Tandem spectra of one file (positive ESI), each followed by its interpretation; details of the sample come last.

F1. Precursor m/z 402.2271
mz[344.1851] = 999 = C20H26NO4+ (C3H6O lost)
mz[326.1745] = 296 = C20H24NO3+ (C3H8O2 lost)
mz[286.1797] = 155 = C18H24NO2+ (C5H8O3 lost)
mz[268.1691] = 338 = C18H22NO+ (C5H10O4 lost)
mz[251.1426] = 922 = C18H19O+ (C5H13NO4 lost)
mz[233.1322] = 116
mz[223.1478] = 217 = C17H19+ (C6H13NO5 lost)
mz[158.0962] = 98 = C11H12N+
mz[155.0853] = 159 = C12H11+
mz[141.0697] = 144 = C11H9+
mz[117.0700] = 110 = C9H9+
mz[95.0859] = 176 = C7H11+
mz[93.0703] = 136 = C7H9+
mz[91.0546] = 359 = C7H7+
Identity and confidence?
Composition C23H32NO5+; not identified further. It comes off at 10.2 min.

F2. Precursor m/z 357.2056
mz[357.2045] = 999 = C22H29O4+ (precursor)
mz[145.1012] = 340
mz[143.0856] = 373 = C11H11+
mz[133.1012] = 363
mz[131.0856] = 412
mz[119.0857] = 425 = C9H11+
mz[117.0701] = 371 = C9H9+
mz[107.0859] = 454 = C8H11+
mz[105.0702] = 509 = C8H9+
mz[95.0860] = 450 = C7H11+
mz[93.0704] = 559 = C7H9+
mz[91.0547] = 458 = C7H7+
mz[81.0705] = 535 = C6H9+
mz[79.0548] = 397 = C6H7+
Best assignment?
Composition C22H29O4+; not identified further. It comes off at 10.1 min.

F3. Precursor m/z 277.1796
mz[277.1801] = 369 = C17H25O3+ (precursor)
mz[259.1694] = 256 = C17H23O2+ (H2O lost)
mz[221.1170] = 353 = C13H17O3+ (C4H8 lost)
mz[161.0961] = 190 = C11H13O+ (C6H12O2 lost)
mz[147.1169] = 174 = C11H15+ (C6H10O3 lost)
mz[137.0598] = 999 = C8H9O2+ (C9H16O lost)
mz[133.1013] = 206
mz[121.1014] = 216
mz[109.1015] = 184 = C8H13+ (C9H12O3 lost)
mz[109.0651] = 185 = C7H9O+ (C10H16O2 lost)
mz[107.0859] = 197 = C8H11+ (C9H14O3 lost)
mz[95.0860] = 265 = C7H11+ (C10H14O3 lost)
mz[93.0704] = 198 = C7H9+ (C10H16O3 lost)
mz[81.0705] = 294 = C6H9+ (C11H16O3 lost)
Best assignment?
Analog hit: FA 18:4+1O | CCC=CCC1C(=O)C=CC1CCCCCCCC(=O)O | [M+H-H2O]+ | delta +1.9793 | +O -CH2. 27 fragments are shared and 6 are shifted. Ion formula C17H25O3+. The scaffold is a hypothesis. It comes off at 10.2 min.

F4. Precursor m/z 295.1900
mz[295.1911] = 999 = C17H27O4+ (precursor)
mz[277.2160] = 136
mz[277.1801] = 185 = C17H25O3+ (H2O lost)
mz[239.1275] = 486 = C13H19O4+ (C4H8 lost)
mz[221.1167] = 186 = C13H17O3+ (C4H10O lost)
mz[179.1067] = 207 = C11H15O2+ (C6H12O2 lost)
mz[175.1118] = 115 = C12H15O+ (C5H12O3 lost)
mz[161.0961] = 137 = C11H13O+ (C6H14O3 lost)
mz[137.0598] = 233 = C8H9O2+ (C9H18O2 lost)
mz[133.1013] = 146
mz[119.0857] = 136 = C9H11+ (C8H16O4 lost)
mz[109.1015] = 140 = C8H13+ (C9H14O4 lost)
mz[95.0849] = 143 = C7H11+
mz[81.0694] = 120 = C6H9+
Annotation?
Composition C17H27O4+; not identified further. It comes off at 10.2 min.

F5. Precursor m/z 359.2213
mz[359.2202] = 999 = C22H31O4+ (precursor)
mz[145.1012] = 517
mz[133.1013] = 648
mz[131.0857] = 761
mz[119.0857] = 649 = C9H11+
mz[117.0702] = 507 = C9H9+
mz[109.0651] = 532 = C7H9O+
mz[107.0859] = 700 = C8H11+
mz[105.0703] = 796 = C8H9+
mz[95.0860] = 692 = C7H11+
mz[93.0704] = 739 = C7H9+
mz[91.0547] = 695 = C7H7+
mz[81.0705] = 835 = C6H9+
mz[79.0549] = 587 = C6H7+
Which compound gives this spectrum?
Likely formula C22H30O4 ([M+H]+, ion C22H31O4+). It comes off at 10.1 min.
Ranked candidates for C22H30O4 [M+H]+: Canrenoic acid, CC12CCC(=O)C=C1C=CC1C2CCC2(C)C1CCC2(O)CCC(=O)O 24% | 13-epi-13-J4-NeuroP, CCC1C(=O)C=CC1C=CC(O)CC=CCC=CCC=CCCC(=O)O 4% | something else 72%

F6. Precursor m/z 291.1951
mz[291.1949] = 999 = C18H27O3+ (precursor)
mz[273.1847] = 352 = C18H25O2+ (H2O lost)
mz[249.1849] = 228 = C16H25O2+ (C2H2O lost)
mz[231.1379] = 269 = C15H19O2+ (C3H8O lost)
mz[193.1223] = 348 = C12H17O2+ (C6H10O lost)
mz[147.1168] = 252 = C11H15+ (C7H12O3 lost)
mz[119.0857] = 306 = C9H11+ (C9H16O3 lost)
mz[107.0859] = 300 = C8H11+ (C10H16O3 lost)
mz[105.0703] = 257 = C8H9+ (C10H18O3 lost)
mz[95.0860] = 275 = C7H11+ (C11H16O3 lost)
mz[93.0704] = 267 = C7H9+ (C11H18O3 lost)
mz[91.0548] = 234 = C7H7+
mz[89.0602] = 313
mz[81.0705] = 315 = C6H9+
Which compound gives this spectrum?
Composition C18H27O3+; not identified further. It comes off at 10.1 min.

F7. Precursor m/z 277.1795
mz[277.1797] = 236 = C17H25O3+ (precursor)
mz[259.1693] = 523 = C17H23O2+ (H2O lost)
mz[231.1744] = 191 = C16H23O+ (CH2O2 lost)
mz[161.0961] = 162 = C11H13O+ (C6H12O2 lost)
mz[147.1168] = 142 = C11H15+ (C6H10O3 lost)
mz[137.0598] = 999 = C8H9O2+ (C9H16O lost)
mz[133.1013] = 157
mz[121.1014] = 153
mz[119.0858] = 137 = C9H11+ (C8H14O3 lost)
mz[109.1016] = 147 = C8H13+ (C9H12O3 lost)
mz[107.0859] = 164 = C8H11+ (C9H14O3 lost)
mz[95.0860] = 186 = C7H11+ (C10H14O3 lost)
mz[93.0704] = 151 = C7H9+ (C10H16O3 lost)
mz[81.0705] = 243 = C6H9+ (C11H16O3 lost)
Identity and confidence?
Composition C17H25O3+; not identified further. It comes off at 10.0 min.

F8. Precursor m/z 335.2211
mz[335.2209] = 529 = C20H31O4+ (precursor)
mz[317.2114] = 659 = C20H29O3+ (H2O lost)
mz[275.2006] = 368 = C18H27O2+ (C2H4O2 lost)
mz[149.0960] = 235 = C10H13O+ (C10H18O3 lost)
mz[135.0441] = 999 = C8H7O2+
mz[133.1012] = 235
mz[123.0806] = 396 = C8H11O+
mz[121.1014] = 236
mz[119.0858] = 270 = C9H11+
mz[109.1015] = 239 = C8H13+
mz[107.0859] = 281 = C8H11+
mz[95.0860] = 338 = C7H11+
mz[93.0704] = 257 = C7H9+
mz[81.0705] = 296 = C6H9+
What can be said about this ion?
Likely formula C20H30O4 ([M+H]+, ion C20H31O4+). It comes off at 10.1 min.

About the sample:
Source given for the study: environmental samples
Mass spectrometer: Q Exactive
Sample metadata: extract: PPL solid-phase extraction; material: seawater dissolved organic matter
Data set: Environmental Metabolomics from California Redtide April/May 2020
